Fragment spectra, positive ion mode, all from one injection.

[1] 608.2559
97.0649:8[C6H9O+] 105.0701:16[C8H9+] 121.0649:27[C8H9O+] 125.0599:7[C7H9O2+] 133.0649:26[C9H9O+] 143.0703:6[C7H11O3+] 145.1013:27[C11H13+] 159.0809:8[C11H11O+] 159.1170:15[C12H15+] 169.1015:6[C13H13+] 173.0963:86[C12H13O+] 187.1118:55[C13H15O+] 197.0962:17[C14H13O+] 205.1225:21[C13H17O2+] 215.1069:100[C14H15O2+] 233.1175:75[C14H17O3+] 337.1277:14[C17H21O7+] 355.1378:8[C17H23O8+] 499.1817:6[C23H31O12+]
Result: Ion formula probably C26H42NO15+. Eluted at 3.0 min.

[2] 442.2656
85.0286:100[C4H5O2+] 87.0441:4[C4H7O2+] 91.0390:4[C3H7O3+] 97.0285:62[C5H5O2+] 109.0285:12[C6H5O2+] 115.0389:31[C5H7O3+] 127.0390:53[C6H7O3+] 133.0495:34[C5H9O4+] 145.0496:68[C6H9O4+] 163.0603:14[C6H11O5+] 259.0813:5
Result: 2-octoxy-6-[[(2S,3R,4S,5R)-3,4,5-trihydroxyoxan-2-yl]oxymethyl]oxane-3,4,5-triol, C19H36O10, [M+NH4]+, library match (level 2). SMILES CCCCCCCCOC1OC(COC2OCC(O)C(O)C2O)C(O)C(O)C1O Isomers are not excluded. Eluted at 3.0 min.

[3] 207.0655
91.0543:34[C7H7+] 119.0492:61[C8H7O+ loss of C3H4O3] 147.0441:64[C9H7O2+ loss of C2H4O2] 175.0391:100[C10H7O3+ loss of CH4O] 179.0697:6[C10H11O3+ loss of CO] 192.0421:6 207.0652:36[C11H11O4+ (precursor)]
Result: Ion formula C11H11O4+; adduct and structure open. Eluted at 3.0 min.

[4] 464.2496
79.0544:12[C6H7+] 85.0285:24[C4H5O2+] 91.0544:11[C7H7+] 93.0699:76[C7H9+] 97.0283:33[C5H5O2+] 105.0699:9[C8H9+] 107.0855:100[C8H11+] 115.0389:21[C5H7O3+] 121.1011:4 127.0392:11[C6H7O3+] 133.0496:13[C5H9O4+] 135.1168:61[C10H15+] 145.0497:12[C6H9O4+]
Result: Level 3: C21H34O10 | [M+NH4]+ | CC1(C)C2CC=C(COC3OC(COC4OCC(O)(CO)C4O)C(O)C(O)C3O)C1C2 or isomer. Eluted at 3.1 min.

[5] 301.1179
213.1015:13[C13H13N2O+ loss of C3H4O3] 226.0742:6 227.1178:12[C14H15N2O+ loss of C2H2O3] 240.0884:5 241.0972:77[C14H13N2O2+ loss of C2H4O2] 241.1197:5 255.1127:100[C15H15N2O2+ loss of CH2O2] 283.1073:96[C16H15N2O3+ loss of H2O] 301.1177:17[C16H17N2O4+ (precursor)]
Result: C16H17N2O4+; most likely C16H16N2O4 as [M+H]+. No structure assigned. Eluted at 3.1 min.
Possible structures for C16H16N2O4 [M+H]+ (probability): C=CC1=C(C)C(=CC2=NC(=O)C(CCC(=O)O)=C2C)NC1=O: 16%; none of these: 84%

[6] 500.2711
85.0285:9[C4H5O2+] 87.0442:19[C4H7O2+] 97.0286:32[C5H5O2+] 99.1170:50[C7H15+] 115.0390:39[C5H7O3+] 127.1118:22[C8H15O+] 133.0495:21[C5H9O4+] 189.1486:100[C10H21O3+]
Result: C21H42NO12+; most likely C21H38O12 as [M+NH4]+. No structure assigned. Eluted at 3.1 min.

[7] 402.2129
81.0701:6[C6H9+] 93.0700:6[C7H9+] 105.0697:18[C8H9+] 107.0857:11[C8H11+] 117.0700:6[C9H9+] 119.0857:13[C9H11+] 121.1013:14[C9H13+] 131.0855:16[C10H11+] 133.1016:5[C10H13+] 143.0858:16[C11H11+] 145.1013:100[C11H13+] 157.1010:23[C12H13+] 159.1169:30[C12H15+] 163.1117:10[C11H15O+] 185.1328:42[C14H17+] 187.1118:16[C13H15O+] 199.1482:15[C15H19+] 203.1429:12[C14H19O+] 205.1229:34[C13H17O2+] 227.1440:15[C16H19O+] 245.1538:71[C16H21O2+] 349.1663:4
Result: C19H32NO8+; most likely C19H28O8 as [M+NH4]+. No structure assigned. Eluted at 3.1 min.

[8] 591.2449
119.0493:8[C8H7O+] 147.0440:10[C9H7O2+] 175.0391:39[C10H7O3+] 207.0654:100[C11H11O4+] 351.1071:5[C17H19O8+]
Result: Ion formula C30H39O12+; adduct and structure open. Eluted at 3.3 min.

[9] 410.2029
81.0337:19[C5H5O+] 85.0285:87[C4H5O2+] 87.0078:26[C3H3O3+] 97.0285:68[C5H5O2+] 99.0440:21[C5H7O2+] 105.0183:54[C3H5O4+] 108.0443:13 109.0284:39[C6H5O2+] 126.0548:6 127.0390:100[C6H7O3+] 129.0181:5[C5H5O4+] 145.0496:42[C6H9O4+] 159.0290:34[C6H7O5+] 213.0394:6[C9H9O6+] 231.0502:19 248.0764:5[C9H14NO7+]
Result: C17H32NO10+; most likely C17H28O10 as [M+NH4]+. No structure assigned. Eluted at 3.4 min.
Possible structures for C17H28O10 [M+NH4]+ (probability): CCCCCCCC(=O)OC1OC(COC(=O)CC(=O)O)C(O)C(O)C1O (in silico): 19%; none of these: 81%

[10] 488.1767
85.0285:10[C4H5O2+] 97.0284:9[C5H5O2+] 105.0184:9[C3H5O4+] 127.0389:8[C6H7O3+] 145.0496:6[C6H9O4+] 149.0234:100[C8H5O3+] 167.0342:7[C8H7O4+] 223.0966:15[C12H15O4+]
Result: C21H30NO12+; most likely C21H26O12 as [M+NH4]+. No structure assigned. Class: Carboxylic acids and derivatives. Eluted at 3.4 min.
Possible structures for C21H26O12 [M+NH4]+ (probability): CCCCOC(=O)c1ccccc1C(=O)OC1OC(COC(=O)CC(=O)O)C(O)C(O)C1O (in silico): 17%; none of these: 83%

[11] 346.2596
79.0545:16[C6H7+] 81.0701:56[C6H9+] 83.0856:19[C6H11+] 91.0542:14[C7H7+] 93.0699:29[C7H9+] 95.0855:27[C7H11+] 97.0646:5[C6H9O+] 97.1012:20[C7H13+] 99.0803:4[C6H11O+] 105.0701:13[C8H9+] 107.0854:39[C8H11+] 109.1012:32[C8H13+] 117.0698:12[C9H9+] 119.0857:20[C9H11+] 121.1010:20[C9H13+] 125.0964:20[C8H13O+] 131.0855:18[C10H11+] 133.1010:33[C10H13+] 135.1170:18[C10H15+] 137.0961:6[C9H13O+] 145.1012:12[C11H13+] 147.1169:12[C11H15+] 149.0968:14[C10H13O+] 149.1327:37[C11H17+] 155.1067:28[C9H15O2+] 159.1168:29[C12H15+] 163.1116:5[C11H15O+] 173.1176:63[C9H17O3+] 177.1275:20[C12H17O+] 189.1125:21[C9H17O4+] 195.1379:84 213.1489:31[C12H21O3+] 239.1799:7 257.1903:18[C18H25O+ loss of H11NO4] 275.2004:100[C18H27O2+ loss of H9NO3] 293.2108:17[C18H29O3+ loss of 2 H2O + NH3]
Result: C18H36NO5+; most likely C18H32O5 as [M+NH4]+. No structure assigned. Eluted at 3.6 min.

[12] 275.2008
79.0544:7[C6H7+] 81.0700:6[C6H9+] 91.0543:11[C7H7+] 93.0702:6[C7H9+] 105.0699:36[C8H9+] 107.0854:10[C8H11+] 109.1008:5[C8H13+] 119.0856:25[C9H11+] 121.1012:8[C9H13+] 131.0857:6[C10H11+] 133.1013:40[C10H13+] 145.1013:8[C11H13+] 147.1166:23[C11H15+] 159.1172:8[C12H15+] 275.2005:100[C18H27O2+ (precursor)]
Result: Ion formula C18H27O2+; adduct and structure open. Eluted at 3.6 min.

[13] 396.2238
81.0337:14[C5H5O+] 85.0286:91[C4H5O2+] 87.0078:38[C3H3O3+] 97.0285:40[C5H5O2+] 99.0441:19[C5H7O2+] 105.0183:83[C3H5O4+] 109.0285:36[C6H5O2+] 127.0390:100[C6H7O3+] 145.0496:33[C6H9O4+] 159.0290:16[C6H7O5+] 189.0393:4[C7H9O6+] 213.0392:4[C9H9O6+] 231.0501:28 249.0604:5
Result: C17H34NO9+; most likely C17H30O9 as [M+NH4]+. No structure assigned. Eluted at 3.6 min.
Possible structures for C17H30O9 [M+NH4]+ (probability): CCCCCCCCOC1OC(COC(=O)CC(=O)O)C(O)C(O)C1O (in silico): 17%; none of these: 83%

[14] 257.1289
184.1126:8[C13H14N+ loss of C2H3NO2] 186.1153:2 197.0832:3 200.0945:11[C12H12N2O+•] 201.1389:12[C13H17N2+ loss of C2O2] 212.1070:18[C14H14NO+ loss of CH3NO] 213.0660:3[C12H9N2O2+ loss of C3H8] 214.1076:3 227.0817:2[C13H11N2O2+ loss of C2H6] 228.0886:27[C13H12N2O2+•] 229.0980:24[C13H13N2O2+ loss of C2H4] 229.1335:57[C14H17N2O+ loss of CO] 239.1174:3[C15H15N2O+ loss of H2O] 240.1017:6[C15H14NO2+ loss of NH3] 241.0972:8[C14H13N2O2+ loss of CH4] 242.1051:36[C14H14N2O2+•] 257.1284:100[C15H17N2O2+ (precursor)]
Result: Ion formula C15H17N2O2+; adduct and structure open. Eluted at 3.6 min.

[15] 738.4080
93.0700:5 95.0492:26[C6H7O+] 97.0648:17[C6H9O+] 105.0700:8 107.0856:7[C8H11+] 111.0805:14[C7H11O+] 119.0857:6[C9H11+] 123.0804:8[C8H11O+] 133.1012:8[C10H13+] 137.0961:6[C9H13O+] 139.0752:8[C8H11O2+] 145.1013:9[C11H13+] 147.1168:9[C11H15+] 149.0960:6[C10H13O+] 151.1116:6[C10H15O+] 157.1012:5[C12H13+] 159.1167:8[C12H15+] 161.0962:17[C11H13O+] 161.1329:7[C12H17+] 163.1116:6[C11H15O+] 171.1170:9[C13H15+] 175.1119:9[C12H15O+] 189.1277:18[C13H17O+] 199.1479:6[C15H19+] 223.1481:5[C17H19+] 231.1011:7[C14H15O3+] 241.1592:7[C17H21O+] 265.1948:6[C20H25+] 281.1886:5 325.2160:7[C22H29O2+] 403.2642:6[C28H35O2+] 421.2734:11[C28H37O3+] 445.2723:7 463.2847:40 481.2952:100[C30H41O5+] 499.3052:16
Result: Cucurbitacin B 2-O-beta-D-glucoside, C38H56O13, [M+NH4]+, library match (level 2). SMILES CC(=O)OC(C)(C)C=CC(=O)C(C)(O)C1C(O)CC2(C)C3CC=C4C(CC(OC5OC(CO)C(O)C(O)C5O)C(=O)C4(C)C)C3(C)C(=O)CC12C Regioisomers cannot be ruled out by MS2. Eluted at 3.7 min.

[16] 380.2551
86.0965:10[C5H12N+] 120.0808:72[C8H10N+] 128.1069:14[C7H14NO+] 156.1017:5[C8H14NO2+] 180.1020:100[C10H14NO2+]
Result: Formula only (level 4): C20H33N3O4, [M+H]+. Eluted at 3.7 min.

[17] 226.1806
79.0544:6[C6H7+] 81.0701:27[C6H9+] 83.0857:23[C6H11+] 84.9598:14 93.0700:12[C7H9+] 95.0855:22[C7H11+] 97.0647:7[C6H9O+] 97.1013:17[C7H13+] 100.0759:5[C5H10NO+] 107.0856:18[C8H11+] 109.1012:4[C8H13+] 110.0964:5[C7H12N+] 111.0806:9[C7H11O+] 114.0914:5[C6H12NO+] 121.1012:19[C9H13+] 124.1121:7[C8H14N+] 125.0960:4[C8H13O+] 131.0857:4[C10H11+ loss of C3H13NO2] 135.1169:6[C10H15+ loss of C3H9NO2] 138.1279:7[C9H16N+ loss of C4H8O2] 143.9968:9 162.0075:16 163.1482:35[C12H19+ loss of CH5NO2] 173.1329:11[C13H17+ loss of 2 H2O + NH3] 180.1748:80[C12H22N+ loss of CH2O2] 181.1589:12[C12H21O+ loss of CH3NO] 190.1585:4[C13H20N+ loss of 2 H2O] 198.1856:11 208.1695:11[C13H22NO+ loss of H2O] 226.1804:100[C13H24NO2+ (precursor)]
Result: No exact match. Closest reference: Brassylic acid, O=C(O)CCCCCCCCCCCC(=O)O ([M+H-H2O]+ 227.1642), shifted by -0.9840 (+HN -O). That gives C13H24NO2+. The scaffold is a hypothesis. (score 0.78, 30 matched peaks). Eluted at 3.7 min.

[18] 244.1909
81.0701:9[C6H9+] 83.0857:7[C6H11+] 95.0856:7[C7H11+] 97.1013:5[C7H13+] 107.0856:7[C8H11+] 121.1013:5[C9H13+] 163.1483:16[C12H19+ loss of CH7NO3] 173.1327:5[C13H17+ loss of H9NO3] 180.1748:31[C12H22N+ loss of CH2O2 + H2O] 181.1588:6[C12H21O+ loss of CH5NO2] 198.1852:5[C12H24NO+ loss of CH2O2] 208.1697:8[C13H22NO+ loss of 2 H2O] 226.1805:100[C13H24NO2+ loss of H2O]
Result: C13H26NO3+; most likely C13H25NO3 as [M+H]+. No structure assigned. Class: Fatty Acyls. Eluted at 3.7 min.
Possible structures for C13H25NO3 [M+H]+ (probability): 13-amino-13-oxotridecanoic acid, NC(=O)CCCCCCCCCCCC(=O)O (in silico): 21%; none of these: 79%

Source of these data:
Species: Cucumis melo
Mass spectrometer: Q Exactive
Treatment: Pseudomonas 3610
Material: leaf 3
Dataset: bacterized plants
